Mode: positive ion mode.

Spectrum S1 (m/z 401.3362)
dominant (over 70%): m/z 401.337 [C22H45N2O4+ (precursor)]
major (30 to 70%): m/z 72.081 [C4H10N+]
minor (10 to 30%): m/z 55.054 [C4H7+], 67.054 [C5H7+], 69.070 [C5H9+], 81.070 [C6H9+], 95.085 [C7H11+], 107.085 [C8H11+], 109.101 [C8H13+], 383.326 [C22H43N2O3+]
trace (up to 10%): m/z 58.065 [C3H8N+], 73.064 [C4H9O+], 79.054 [C6H7+], 85.065 [C5H9O+], 91.062, 91.067, 93.070 [C7H9+], 95.049 [C6H7O+], 97.064 [C6H9O+], 102.067, 105.070 [C8H9+], 119.085 [C9H11+], 121.100 [C9H13+], 137.096 [C9H13O+], 149.095 [C10H13O+], 149.133 [C11H17+], 348.292, 366.300 [C22H40NO3+]
Interpretation: C22H45N2O4+; most likely C22H44N2O4 as [M+H]+. No structure assigned. Estimated probability 0.86. Retention time: 5.3 min.

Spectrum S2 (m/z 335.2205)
dominant (over 70%): m/z 137.060 [C8H9O2+]
major (30 to 70%): m/z 163.074 [C10H11O2+], 317.209, 335.223 [C20H31O4+ (precursor)]
minor (10 to 30%): m/z 55.054 [C4H7+], 67.054 [C5H7+], 69.070 [C5H9+], 79.054 [C6H7+], 81.070 [C6H9+], 93.070 [C7H9+], 95.085 [C7H11+], 105.070 [C8H9+], 107.085 [C8H11+], 109.065 [C7H9O+], 125.060 [C7H9O2+], 135.080 [C9H11O+], 166.068, 299.200 [C20H27O2+]
trace (up to 10%): m/z 69.034 [C4H5O+], 83.085 [C6H11+], 84.080, 119.085 [C9H11+], 121.101 [C9H13+], 133.101 [C10H13+], 137.095 [C9H13O+], 145.101 [C11H13+], 147.117 [C11H15+], 161.132 [C12H17+]
Interpretation: Ion formula C20H31O4+; adduct and structure open. Estimated probability 0.99. Retention time: 5.3 min.
Possible structures for C20H30O4 [M+H]+ (probability): Cc1c(O)cc(CCCCCCCC=CCCCC(=O)O)cc1O (in silico), p=0.11 | not listed, p=0.89

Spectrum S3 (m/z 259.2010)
dominant (over 70%): m/z 242.174 [C13H24NO3+]
major (30 to 70%): m/z 59.061 [C2H7N2+], 88.039 [C3H6NO2+], 105.066 [C3H9N2O2+], 259.201 [C13H27N2O3+ (precursor)]
minor (10 to 30%): m/z 57.070 [C4H9+], 71.085 [C5H11+], 81.070 [C6H9+], 85.101 [C6H13+], 95.085 [C7H11+], 196.170, 213.196
trace (up to 10%): m/z 55.055, 67.054 [C5H7+], 69.070 [C5H9+], 79.054, 84.081, 91.054, 91.068, 97.101 [C7H13+], 107.086, 139.112, 155.143 [C10H19O+], 168.174, 172.169 [C10H22NO+], 195.186, 203.127, 241.191
Interpretation: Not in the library, but it fragments like Asn-C10:0 (CCCCCCCCCC(=O)NC(CC(N)=O)C(=O)O) offset by -27.9949 = -CO. 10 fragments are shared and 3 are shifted. Ion C13H27N2O3+, neutral C13H26N2O3. The formula is firmer than the structure. Retention time: 5.3 min.

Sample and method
Species: Mus musculus
Acquired on: Q Exactive
Sample metadata: extract: 70% methanol; material: feces
Data set: BAAT knockout mouse metabolome
MassIVE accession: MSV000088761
